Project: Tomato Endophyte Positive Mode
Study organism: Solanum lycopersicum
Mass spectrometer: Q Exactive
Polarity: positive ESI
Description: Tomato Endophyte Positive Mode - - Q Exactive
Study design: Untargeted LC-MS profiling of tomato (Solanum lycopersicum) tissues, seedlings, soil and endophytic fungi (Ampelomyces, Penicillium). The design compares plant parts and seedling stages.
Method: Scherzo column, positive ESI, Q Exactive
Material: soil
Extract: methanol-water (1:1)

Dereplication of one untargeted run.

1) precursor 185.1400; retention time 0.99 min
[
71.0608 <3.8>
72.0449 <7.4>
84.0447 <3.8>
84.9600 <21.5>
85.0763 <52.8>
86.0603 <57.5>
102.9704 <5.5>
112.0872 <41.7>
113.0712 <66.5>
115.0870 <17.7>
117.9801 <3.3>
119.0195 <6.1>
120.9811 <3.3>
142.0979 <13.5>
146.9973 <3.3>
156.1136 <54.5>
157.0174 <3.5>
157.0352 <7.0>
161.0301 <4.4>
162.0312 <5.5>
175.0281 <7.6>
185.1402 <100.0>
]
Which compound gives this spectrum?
Likely formula C8H16N4O ([M+H]+, ion C8H17N4O+). Confidence 0.91.
Peak formulas, by exact mass: 71.0608 C3H7N2+; 72.0449 C3H6NO+; 84.0447 C4H6NO+; 85.0763 C4H9N2+; 86.0603 C4H8NO+; 112.0872 C5H10N3+; 113.0712 C5H9N2O+; 115.0870 C5H11N2O+; 142.0979 C6H12N3O+; 156.1136 C7H14N3O+; 185.1402 C8H17N4O+ precursor

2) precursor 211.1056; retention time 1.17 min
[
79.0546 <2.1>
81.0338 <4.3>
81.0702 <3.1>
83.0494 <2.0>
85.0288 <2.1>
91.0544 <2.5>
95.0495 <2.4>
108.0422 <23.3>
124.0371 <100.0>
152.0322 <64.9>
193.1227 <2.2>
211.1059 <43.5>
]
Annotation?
Likely formula C8H16N2O3 ([M+Na]+, ion C8H16N2NaO3+). Confidence 0.96.
Chance of each structure for C8H16N2O3 [M+Na]+: DIBOA tetrahexose, C[N+](C)(C)C(CCC(N)=O)C(=O)[O-] (25%); other (75%)
Peak formulas, by exact mass: 81.0338 C5H5O+; 108.0422 C4H7NNaO+; 124.0371 C4H7NNaO2+; 152.0322 C5H7NNaO3+; 211.1059 C8H16N2NaO3+ precursor

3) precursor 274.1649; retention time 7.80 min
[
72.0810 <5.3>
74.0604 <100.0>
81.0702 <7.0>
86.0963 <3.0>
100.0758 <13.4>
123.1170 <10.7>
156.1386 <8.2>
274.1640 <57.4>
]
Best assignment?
Likely formula C13H23NO5 ([M+H]+, ion C13H24NO5+). Likely class: Piperidines. Confidence 0.99.
Chance of each structure for C13H23NO5 [M+H]+: CC1(C)CC(OC(=O)CCC(=O)O)CC(C)(C)N1O (42%); CC(C(=O)O)C(=O)OC1CC(C)(C)N(O)C(C)(C)C1 (17%); CC1(C)CCC(OC(=O)CCC(=O)O)C(C)(C)N1O (6%); 1-O-ethyl 2-O-(1-hydroxy-2,2,6,6-tetramethylpiperidin-4-yl), CCOC(=O)C(=O)OC1CC(C)(C)N(O)C(C)(C)C1 (5%); CC1(C)C(O)CCN(OC(=O)CCC(=O)O)C1(C)C (5%); other (25%)
Peak formulas, by exact mass: 72.0810 C4H10N+; 74.0604 C3H8NO+; 81.0702 C6H9+; 100.0758 C5H10NO+; 123.1170 C9H15+; 156.1386 C9H18NO+; 274.1640 C13H24NO5+ precursor

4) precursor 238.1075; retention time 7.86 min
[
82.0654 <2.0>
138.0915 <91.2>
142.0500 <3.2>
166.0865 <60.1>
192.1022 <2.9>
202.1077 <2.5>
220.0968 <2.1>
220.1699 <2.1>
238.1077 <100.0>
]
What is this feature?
The ion is C12H16NO4+. Confidence 0.99.
Peak formulas, by exact mass: 138.0915 C8H12NO+; 166.0865 C9H12NO2+; 238.1077 C12H16NO4+ precursor

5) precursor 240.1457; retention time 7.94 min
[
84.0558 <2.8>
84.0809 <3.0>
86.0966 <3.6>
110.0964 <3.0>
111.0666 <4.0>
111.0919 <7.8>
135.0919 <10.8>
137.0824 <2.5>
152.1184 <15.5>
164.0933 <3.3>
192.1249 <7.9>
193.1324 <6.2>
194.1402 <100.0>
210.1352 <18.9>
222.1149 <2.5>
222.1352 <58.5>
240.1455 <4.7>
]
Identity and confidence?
Likely formula C10H17N5O2 ([M+H]+, ion C10H18N5O2+). Confidence 0.93.
Chance of each structure for C10H17N5O2 [M+H]+: Nc1cc(N2CCCCC2)nc(=NCO)n1O (in silico) (7%); N=c1nc(N2CCCCC2)cc(N)n1OCO (in silico) (3%); other (90%)
Peak formulas, by exact mass: 111.0666 C4H7N4+; 111.0919 C6H11N2+; 135.0919 C8H11N2+; 152.1184 C8H14N3+; 192.1249 C9H14N5+; 194.1402 C9H16N5+; 210.1352 C9H16N5O+; 222.1352 C10H16N5O+; 240.1455 C10H18N5O2+ precursor

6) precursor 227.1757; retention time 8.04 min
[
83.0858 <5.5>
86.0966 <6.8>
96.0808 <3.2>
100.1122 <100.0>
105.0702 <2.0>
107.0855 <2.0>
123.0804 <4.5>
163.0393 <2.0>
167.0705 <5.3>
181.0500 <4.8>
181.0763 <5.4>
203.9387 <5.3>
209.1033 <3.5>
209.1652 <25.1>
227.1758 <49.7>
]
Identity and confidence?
The ion is C12H23N2O2+. Confidence 1.00.
Peak formulas, by exact mass: 83.0858 C6H11+; 86.0966 C5H12N+; 100.1122 C6H14N+; 123.0804 C8H11O+; 209.1652 C12H21N2O+; 227.1758 C12H23N2O2+ precursor

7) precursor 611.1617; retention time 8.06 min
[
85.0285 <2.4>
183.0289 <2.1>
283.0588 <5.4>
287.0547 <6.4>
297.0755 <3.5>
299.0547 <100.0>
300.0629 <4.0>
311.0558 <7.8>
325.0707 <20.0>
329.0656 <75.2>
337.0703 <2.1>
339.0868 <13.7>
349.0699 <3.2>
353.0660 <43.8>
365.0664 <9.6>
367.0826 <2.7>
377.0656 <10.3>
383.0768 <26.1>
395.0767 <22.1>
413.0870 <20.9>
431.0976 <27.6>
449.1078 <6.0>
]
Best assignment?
The ion is C27H31O16+. Likely class: Flavonoids. Confidence 1.00.
Peak formulas, by exact mass: 283.0588 C16H11O5+; 287.0547 C15H11O6+; 299.0547 C16H11O6+; 311.0558 C17H11O6+; 325.0707 C18H13O6+; 329.0656 C17H13O7+; 339.0868 C19H15O6+; 353.0660 C19H13O7+; 383.0768 C20H15O8+; 413.0870 C21H17O9+; 431.0976 C21H19O10+; 449.1078 C21H21O11+

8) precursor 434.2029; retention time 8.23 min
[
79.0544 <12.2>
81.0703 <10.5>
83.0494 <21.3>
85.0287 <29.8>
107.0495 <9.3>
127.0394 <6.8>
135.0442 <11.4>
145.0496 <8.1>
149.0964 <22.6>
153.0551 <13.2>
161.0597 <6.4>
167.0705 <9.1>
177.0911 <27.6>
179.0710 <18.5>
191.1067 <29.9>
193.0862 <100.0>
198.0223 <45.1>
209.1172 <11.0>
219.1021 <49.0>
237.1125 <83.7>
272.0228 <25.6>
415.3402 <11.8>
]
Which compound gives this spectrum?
Likely formula C19H28O10 ([M+NH4]+, ion C19H32NO10+). Confidence 0.91.
Peak formulas, by exact mass: 79.0544 C6H7+; 81.0703 C6H9+; 83.0494 C5H7O+; 85.0287 C4H5O2+; 107.0495 C7H7O+; 127.0394 C6H7O3+; 135.0442 C8H7O2+; 145.0496 C6H9O4+; 149.0964 C10H13O+; 153.0551 C8H9O3+; 161.0597 C10H9O2+; 167.0705 C9H11O3+; 177.0911 C11H13O2+; 179.0710 C10H11O3+; 191.1067 C12H15O2+; 193.0862 C11H13O3+; 209.1172 C12H17O3+; 219.1021 C13H15O3+; 237.1125 C13H17O4+

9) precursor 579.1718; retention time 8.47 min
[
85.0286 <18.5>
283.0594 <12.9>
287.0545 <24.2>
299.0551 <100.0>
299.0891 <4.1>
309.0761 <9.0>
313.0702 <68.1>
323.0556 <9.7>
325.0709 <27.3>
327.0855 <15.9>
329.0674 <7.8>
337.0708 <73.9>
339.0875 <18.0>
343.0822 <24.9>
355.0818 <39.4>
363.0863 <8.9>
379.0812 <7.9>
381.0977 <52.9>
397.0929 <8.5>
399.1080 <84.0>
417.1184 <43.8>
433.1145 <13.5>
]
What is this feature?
Likely formula C27H30O14 ([M+H]+, ion C27H31O14+). Likely class: Flavonoids. Confidence 0.98.
Peak formulas, by exact mass: 85.0286 C4H5O2+; 283.0594 C16H11O5+; 287.0545 C15H11O6+; 299.0551 C16H11O6+; 309.0761 C18H13O5+; 313.0702 C17H13O6+; 323.0556 C18H11O6+; 325.0709 C18H13O6+; 327.0855 C18H15O6+; 329.0674 C17H13O7+; 337.0708 C19H13O6+; 339.0875 C19H15O6+; 343.0822 C18H15O7+; 355.0818 C19H15O7+; 381.0977 C21H17O7+; 397.0929 C21H17O8+; 399.1080 C21H19O8+; 417.1184 C21H21O9+; 433.1145 C21H21O10+

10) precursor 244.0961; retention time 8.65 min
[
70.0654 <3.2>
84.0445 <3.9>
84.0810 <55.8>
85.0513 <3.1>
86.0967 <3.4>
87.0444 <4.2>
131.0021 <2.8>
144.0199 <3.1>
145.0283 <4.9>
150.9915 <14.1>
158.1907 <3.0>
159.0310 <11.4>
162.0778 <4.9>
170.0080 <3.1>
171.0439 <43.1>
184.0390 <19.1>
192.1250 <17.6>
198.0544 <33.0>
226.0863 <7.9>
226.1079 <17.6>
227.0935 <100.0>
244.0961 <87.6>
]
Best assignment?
Likely formula C9H14ClN5O ([M+H]+, ion C9H15ClN5O+). Confidence 0.94.
Chance of each structure for C9H14ClN5O [M+H]+: N=c1nc(N2CCCCC2)c(Cl)c(N)n1O (in silico) (14%); other (86%)
Peak formulas, by exact mass: 84.0810 C5H10N+; 145.0283 C4H6ClN4+; 162.0778 C7H8N5+; 171.0439 C6H8ClN4+; 184.0390 C6H7ClN5+; 192.1250 C9H14N5+; 198.0544 C7H9ClN5+; 226.0863 C9H13ClN5+; 227.0935 C9H14ClN5+•; 244.0961 C9H15ClN5O+ precursor

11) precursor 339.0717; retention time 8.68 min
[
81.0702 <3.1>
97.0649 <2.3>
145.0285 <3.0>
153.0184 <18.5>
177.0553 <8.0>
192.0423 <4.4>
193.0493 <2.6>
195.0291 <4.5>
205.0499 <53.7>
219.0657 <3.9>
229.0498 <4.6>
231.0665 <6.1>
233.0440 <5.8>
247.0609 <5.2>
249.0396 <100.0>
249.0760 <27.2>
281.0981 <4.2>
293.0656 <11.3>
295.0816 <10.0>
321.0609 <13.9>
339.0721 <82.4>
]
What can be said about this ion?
Likely formula C15H14O9 ([M+H]+, ion C15H15O9+). Confidence 0.98.
Peak formulas, by exact mass: 153.0184 C7H5O4+; 177.0553 C10H9O3+; 195.0291 C9H7O5+; 205.0499 C11H9O4+; 229.0498 C13H9O4+; 231.0665 C13H11O4+; 233.0440 C12H9O5+; 247.0609 C13H11O5+; 249.0396 C12H9O6+; 249.0760 C13H13O5+; 293.0656 C14H13O7+; 295.0816 C14H15O7+; 321.0609 C15H13O8+; 339.0721 C15H15O9+ precursor

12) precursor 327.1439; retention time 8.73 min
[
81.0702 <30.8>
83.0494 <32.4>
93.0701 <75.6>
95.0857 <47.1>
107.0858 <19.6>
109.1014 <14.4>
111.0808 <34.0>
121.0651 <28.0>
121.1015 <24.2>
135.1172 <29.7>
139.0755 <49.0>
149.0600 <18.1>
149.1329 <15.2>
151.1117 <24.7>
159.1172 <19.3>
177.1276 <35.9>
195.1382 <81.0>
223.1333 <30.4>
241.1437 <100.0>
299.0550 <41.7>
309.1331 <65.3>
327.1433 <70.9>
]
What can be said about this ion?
Tentative composition C16H23O7+. Confidence 0.78.
Peak formulas, by exact mass: 81.0702 C6H9+; 83.0494 C5H7O+; 93.0701 C7H9+; 95.0857 C7H11+; 107.0858 C8H11+; 109.1014 C8H13+; 111.0808 C7H11O+; 121.0651 C8H9O+; 121.1015 C9H13+; 135.1172 C10H15+; 139.0755 C8H11O2+; 149.0600 C9H9O2+; 149.1329 C11H17+; 151.1117 C10H15O+; 159.1172 C12H15+; 177.1276 C12H17O+; 195.1382 C12H19O2+; 223.1333 C13H19O3+; 241.1437 C13H21O4+; 309.1331 C16H21O6+; 327.1433 C16H23O7+ precursor

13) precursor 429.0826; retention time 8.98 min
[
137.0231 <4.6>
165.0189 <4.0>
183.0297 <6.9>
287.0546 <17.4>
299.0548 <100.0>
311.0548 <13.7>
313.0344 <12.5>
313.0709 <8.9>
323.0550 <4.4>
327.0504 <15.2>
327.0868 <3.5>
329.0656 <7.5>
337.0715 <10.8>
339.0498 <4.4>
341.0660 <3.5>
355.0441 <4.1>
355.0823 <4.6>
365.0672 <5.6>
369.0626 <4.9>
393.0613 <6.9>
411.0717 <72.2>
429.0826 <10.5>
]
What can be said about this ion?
Likely formula C21H16O10 ([M+H]+, ion C21H17O10+). Likely class: Flavonoids. Confidence 0.94.
Peak formulas, by exact mass: 137.0231 C7H5O3+; 165.0189 C8H5O4+; 183.0297 C8H7O5+; 287.0546 C15H11O6+; 299.0548 C16H11O6+; 311.0548 C17H11O6+; 313.0344 C16H9O7+; 313.0709 C17H13O6+; 323.0550 C18H11O6+; 327.0504 C17H11O7+; 329.0656 C17H13O7+; 337.0715 C19H13O6+; 339.0498 C18H11O7+; 355.0441 C18H11O8+; 355.0823 C19H15O7+; 365.0672 C20H13O7+; 369.0626 C19H13O8+; 393.0613 C21H13O8+; 411.0717 C21H15O9+; 429.0826 C21H17O10+ precursor

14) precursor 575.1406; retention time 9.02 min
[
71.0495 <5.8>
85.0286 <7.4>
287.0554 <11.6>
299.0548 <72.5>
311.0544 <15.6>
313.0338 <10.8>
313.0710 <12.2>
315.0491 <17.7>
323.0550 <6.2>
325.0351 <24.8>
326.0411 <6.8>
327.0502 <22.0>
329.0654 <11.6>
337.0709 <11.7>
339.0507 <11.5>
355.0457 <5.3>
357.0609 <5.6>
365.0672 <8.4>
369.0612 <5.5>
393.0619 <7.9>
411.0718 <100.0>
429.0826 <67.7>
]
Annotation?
Likely formula C27H26O14 ([M+H]+, ion C27H27O14+). Confidence 0.98.
Peak formulas, by exact mass: 71.0495 C4H7O+; 85.0286 C4H5O2+; 287.0554 C15H11O6+; 299.0548 C16H11O6+; 311.0544 C17H11O6+; 313.0338 C16H9O7+; 313.0710 C17H13O6+; 315.0491 C16H11O7+; 323.0550 C18H11O6+; 325.0351 C17H9O7+; 327.0502 C17H11O7+; 329.0654 C17H13O7+; 337.0709 C19H13O6+; 339.0507 C18H11O7+; 355.0457 C18H11O8+; 357.0609 C18H13O8+; 365.0672 C20H13O7+; 369.0612 C19H13O8+; 393.0619 C21H13O8+; 411.0718 C21H15O9+; 429.0826 C21H17O10+

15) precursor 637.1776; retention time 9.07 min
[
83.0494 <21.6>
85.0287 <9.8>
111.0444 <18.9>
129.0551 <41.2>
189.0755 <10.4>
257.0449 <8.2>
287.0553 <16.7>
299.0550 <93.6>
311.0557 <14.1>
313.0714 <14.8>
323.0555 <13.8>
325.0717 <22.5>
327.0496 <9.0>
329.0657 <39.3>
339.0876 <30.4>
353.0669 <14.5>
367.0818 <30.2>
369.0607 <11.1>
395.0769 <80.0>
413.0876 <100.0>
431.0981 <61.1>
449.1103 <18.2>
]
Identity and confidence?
Likely formula C29H32O16 ([M+H]+, ion C29H33O16+). Confidence 0.98.
Peak formulas, by exact mass: 83.0494 C5H7O+; 85.0287 C4H5O2+; 111.0444 C6H7O2+; 129.0551 C6H9O3+; 189.0755 C8H13O5+; 257.0449 C14H9O5+; 287.0553 C15H11O6+; 299.0550 C16H11O6+; 311.0557 C17H11O6+; 313.0714 C17H13O6+; 323.0555 C18H11O6+; 325.0717 C18H13O6+; 327.0496 C17H11O7+; 329.0657 C17H13O7+; 339.0876 C19H15O6+; 353.0669 C19H13O7+; 367.0818 C20H15O7+; 369.0607 C19H13O8+; 395.0769 C21H15O8+; 413.0876 C21H17O9+; 431.0981 C21H19O10+; 449.1103 C21H21O11+

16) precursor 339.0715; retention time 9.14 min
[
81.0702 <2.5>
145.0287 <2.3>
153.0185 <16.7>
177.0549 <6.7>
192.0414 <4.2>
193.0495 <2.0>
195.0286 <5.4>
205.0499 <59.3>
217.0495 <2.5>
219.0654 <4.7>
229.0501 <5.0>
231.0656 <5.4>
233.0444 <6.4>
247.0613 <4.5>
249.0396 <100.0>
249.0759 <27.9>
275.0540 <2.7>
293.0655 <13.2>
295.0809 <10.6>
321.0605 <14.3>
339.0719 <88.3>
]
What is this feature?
Likely formula C15H14O9 ([M+H]+, ion C15H15O9+). Confidence 0.98.
Peak formulas, by exact mass: 153.0185 C7H5O4+; 177.0549 C10H9O3+; 195.0286 C9H7O5+; 205.0499 C11H9O4+; 219.0654 C12H11O4+; 229.0501 C13H9O4+; 231.0656 C13H11O4+; 233.0444 C12H9O5+; 247.0613 C13H11O5+; 249.0396 C12H9O6+; 249.0759 C13H13O5+; 293.0655 C14H13O7+; 295.0809 C14H15O7+; 321.0605 C15H13O8+; 339.0719 C15H15O9+ precursor

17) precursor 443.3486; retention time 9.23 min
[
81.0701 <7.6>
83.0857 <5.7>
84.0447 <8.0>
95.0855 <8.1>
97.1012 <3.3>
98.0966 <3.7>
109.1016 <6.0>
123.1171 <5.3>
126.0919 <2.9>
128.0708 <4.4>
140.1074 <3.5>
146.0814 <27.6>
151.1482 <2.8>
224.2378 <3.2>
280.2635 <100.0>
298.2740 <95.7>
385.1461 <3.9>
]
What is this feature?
Likely formula C24H46N2O5 ([M+H]+, ion C24H47N2O5+). Likely class: Organooxygen compounds. Confidence 0.94.
Chance of each structure for C24H46N2O5 [M+H]+: CCC1CCCC(C)CCC(OC2OC(C)C(O)C(N)C2O)C(CC)CCCNC1=O (46%); CCC1CCCC(CC)C(=O)NCCCC(C)C(OC2OC(C)C(O)C(N)C2O)CC1 (13%); CCC1CCCC(C)C(=O)NCCCC(CC)C(OC2OC(C)C(O)C(N)C2O)CC1 (6%); other (35%)
Peak formulas, by exact mass: 81.0701 C6H9+; 83.0857 C6H11+; 84.0447 C4H6NO+; 95.0855 C7H11+; 109.1016 C8H13+; 123.1171 C9H15+; 128.0708 C6H10NO2+; 146.0814 C6H12NO3+; 280.2635 C18H34NO+; 298.2740 C18H36NO2+

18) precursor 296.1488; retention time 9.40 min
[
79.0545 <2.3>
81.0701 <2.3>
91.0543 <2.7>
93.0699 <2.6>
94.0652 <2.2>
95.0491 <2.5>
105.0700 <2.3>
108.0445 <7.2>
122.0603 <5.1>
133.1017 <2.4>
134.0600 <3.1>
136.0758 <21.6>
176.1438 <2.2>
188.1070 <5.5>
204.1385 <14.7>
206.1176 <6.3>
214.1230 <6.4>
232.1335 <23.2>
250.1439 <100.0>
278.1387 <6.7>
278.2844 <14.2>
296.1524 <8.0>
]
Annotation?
Likely formula C15H21NO5 ([M+H]+, ion C15H22NO5+). Confidence 0.87.
Peak formulas, by exact mass: 108.0445 C6H6NO+; 122.0603 C7H8NO+; 136.0758 C8H10NO+; 188.1070 C12H14NO+; 204.1385 C13H18NO+; 206.1176 C12H16NO2+; 214.1230 C14H16NO+; 232.1335 C14H18NO2+; 250.1439 C14H20NO3+; 278.1387 C15H20NO4+; 296.1524 C15H22NO5+ precursor

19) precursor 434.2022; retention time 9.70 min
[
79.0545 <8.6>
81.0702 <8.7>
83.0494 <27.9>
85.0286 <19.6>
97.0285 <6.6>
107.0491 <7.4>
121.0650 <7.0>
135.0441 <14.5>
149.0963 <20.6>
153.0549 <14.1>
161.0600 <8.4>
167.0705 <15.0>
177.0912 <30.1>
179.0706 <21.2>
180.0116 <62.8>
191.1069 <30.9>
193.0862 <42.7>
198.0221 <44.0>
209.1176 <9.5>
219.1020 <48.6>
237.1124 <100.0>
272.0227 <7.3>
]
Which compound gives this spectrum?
Likely formula C19H28O10 ([M+NH4]+, ion C19H32NO10+). Confidence 0.91.
Peak formulas, by exact mass: 79.0545 C6H7+; 81.0702 C6H9+; 83.0494 C5H7O+; 85.0286 C4H5O2+; 97.0285 C5H5O2+; 107.0491 C7H7O+; 121.0650 C8H9O+; 135.0441 C8H7O2+; 149.0963 C10H13O+; 153.0549 C8H9O3+; 161.0600 C10H9O2+; 167.0705 C9H11O3+; 177.0912 C11H13O2+; 179.0706 C10H11O3+; 191.1069 C12H15O2+; 193.0862 C11H13O3+; 209.1176 C12H17O3+; 219.1020 C13H15O3+; 237.1124 C13H17O4+

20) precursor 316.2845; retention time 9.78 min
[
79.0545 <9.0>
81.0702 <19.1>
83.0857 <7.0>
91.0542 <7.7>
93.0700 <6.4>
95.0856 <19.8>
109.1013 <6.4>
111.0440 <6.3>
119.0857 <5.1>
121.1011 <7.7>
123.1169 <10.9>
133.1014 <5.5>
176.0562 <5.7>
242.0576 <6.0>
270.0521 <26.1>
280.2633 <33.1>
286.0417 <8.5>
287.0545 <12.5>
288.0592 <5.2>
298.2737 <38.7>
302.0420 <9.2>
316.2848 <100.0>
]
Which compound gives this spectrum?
The ion is C18H38NO3+. Confidence 0.96.
Peak formulas, by exact mass: 79.0545 C6H7+; 81.0702 C6H9+; 83.0857 C6H11+; 91.0542 C7H7+; 93.0700 C7H9+; 95.0856 C7H11+; 109.1013 C8H13+; 111.0440 C6H7O2+; 119.0857 C9H11+; 121.1011 C9H13+; 123.1169 C9H15+; 133.1014 C10H13+; 280.2633 C18H34NO+; 298.2737 C18H36NO2+; 316.2848 C18H38NO3+ precursor

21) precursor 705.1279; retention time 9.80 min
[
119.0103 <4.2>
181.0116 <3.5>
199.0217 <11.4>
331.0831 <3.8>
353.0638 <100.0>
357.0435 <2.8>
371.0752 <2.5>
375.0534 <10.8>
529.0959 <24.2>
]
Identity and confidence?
The ion is C29H30NaO19+. Likely class: Flavonoids. Confidence 0.98.
Peak formulas, by exact mass: 119.0103 C5H4NaO2+; 199.0217 C6H8NaO6+; 353.0638 C17H14NaO7+; 375.0534 C12H16NaO12+; 529.0959 C23H22NaO13+

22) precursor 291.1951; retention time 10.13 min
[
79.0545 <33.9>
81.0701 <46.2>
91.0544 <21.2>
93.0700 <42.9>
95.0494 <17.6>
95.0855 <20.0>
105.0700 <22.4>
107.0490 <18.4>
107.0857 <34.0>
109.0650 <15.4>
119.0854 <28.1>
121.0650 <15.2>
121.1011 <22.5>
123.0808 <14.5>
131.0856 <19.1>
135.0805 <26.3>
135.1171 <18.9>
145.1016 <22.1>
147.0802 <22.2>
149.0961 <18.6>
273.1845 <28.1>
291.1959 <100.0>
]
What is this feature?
Level 3: related to FA 18:4;O, with -H2 (-2.0157 Da). Likely C18H26O3, observed as [M+H]+. Reads as two fewer hydrogens (one more ring or double bond). The scaffold is a hypothesis.
Peak formulas, by exact mass: 79.0545 C6H7+; 81.0701 C6H9+; 91.0544 C7H7+; 93.0700 C7H9+; 95.0494 C6H7O+; 95.0855 C7H11+; 105.0700 C8H9+; 107.0490 C7H7O+; 107.0857 C8H11+; 109.0650 C7H9O+; 119.0854 C9H11+; 121.0650 C8H9O+; 121.1011 C9H13+; 123.0808 C8H11O+; 131.0856 C10H11+; 135.0805 C9H11O+; 135.1171 C10H15+; 145.1016 C11H13+; 147.0802 C10H11O+; 149.0961 C10H13O+; 273.1845 C18H25O2+; 291.1959 C18H27O3+ precursor

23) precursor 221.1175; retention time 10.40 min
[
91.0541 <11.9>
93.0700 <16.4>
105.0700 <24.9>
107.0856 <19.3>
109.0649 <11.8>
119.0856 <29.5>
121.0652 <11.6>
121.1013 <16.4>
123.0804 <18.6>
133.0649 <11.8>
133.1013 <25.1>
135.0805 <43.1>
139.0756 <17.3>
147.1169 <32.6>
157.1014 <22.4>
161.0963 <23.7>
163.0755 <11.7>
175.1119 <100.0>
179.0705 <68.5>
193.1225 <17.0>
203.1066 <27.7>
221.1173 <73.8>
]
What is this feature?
The ion is C13H17O3+. Confidence 1.00.
Peak formulas, by exact mass: 91.0541 C7H7+; 93.0700 C7H9+; 105.0700 C8H9+; 107.0856 C8H11+; 109.0649 C7H9O+; 119.0856 C9H11+; 121.0652 C8H9O+; 121.1013 C9H13+; 123.0804 C8H11O+; 133.0649 C9H9O+; 133.1013 C10H13+; 135.0805 C9H11O+; 139.0756 C8H11O2+; 147.1169 C11H15+; 157.1014 C12H13+; 161.0963 C11H13O+; 163.0755 C10H11O2+; 175.1119 C12H15O+; 179.0705 C10H11O3+; 193.1225 C12H17O2+; 203.1066 C13H15O2+; 221.1173 C13H17O3+ precursor

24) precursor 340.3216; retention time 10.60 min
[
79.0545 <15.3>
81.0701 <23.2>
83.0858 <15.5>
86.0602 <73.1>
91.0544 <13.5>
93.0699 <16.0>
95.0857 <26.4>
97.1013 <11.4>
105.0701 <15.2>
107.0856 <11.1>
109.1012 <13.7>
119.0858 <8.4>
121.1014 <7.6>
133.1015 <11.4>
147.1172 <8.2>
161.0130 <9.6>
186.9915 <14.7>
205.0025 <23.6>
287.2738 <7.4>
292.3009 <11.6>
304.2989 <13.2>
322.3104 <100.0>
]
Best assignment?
Likely formula C21H41NO2 ([M+H]+, ion C21H42NO2+). Confidence 0.89.
Peak formulas, by exact mass: 79.0545 C6H7+; 81.0701 C6H9+; 83.0858 C6H11+; 86.0602 C4H8NO+; 91.0544 C7H7+; 93.0699 C7H9+; 95.0857 C7H11+; 97.1013 C7H13+; 105.0701 C8H9+; 107.0856 C8H11+; 109.1012 C8H13+; 119.0858 C9H11+; 121.1014 C9H13+; 133.1015 C10H13+; 147.1172 C11H15+; 287.2738 C21H35+; 292.3009 C20H38N+; 304.2989 C21H38N+; 322.3104 C21H40NO+

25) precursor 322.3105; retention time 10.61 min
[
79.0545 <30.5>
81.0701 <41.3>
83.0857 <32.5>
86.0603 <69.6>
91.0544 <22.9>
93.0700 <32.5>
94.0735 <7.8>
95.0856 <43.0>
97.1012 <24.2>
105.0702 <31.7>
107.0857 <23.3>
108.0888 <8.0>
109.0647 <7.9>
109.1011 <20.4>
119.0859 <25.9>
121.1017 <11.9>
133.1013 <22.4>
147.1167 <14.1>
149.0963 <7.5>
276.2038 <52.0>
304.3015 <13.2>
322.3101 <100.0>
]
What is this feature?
The ion is C21H40NO+. Confidence 0.97. May be an in-source fragment of 24.
Peak formulas, by exact mass: 79.0545 C6H7+; 81.0701 C6H9+; 83.0857 C6H11+; 86.0603 C4H8NO+; 91.0544 C7H7+; 93.0700 C7H9+; 95.0856 C7H11+; 97.1012 C7H13+; 105.0702 C8H9+; 107.0857 C8H11+; 109.0647 C7H9O+; 109.1011 C8H13+; 119.0859 C9H11+; 121.1017 C9H13+; 133.1013 C10H13+; 147.1167 C11H15+; 149.0963 C10H13O+; 304.3015 C21H38N+; 322.3101 C21H40NO+ precursor
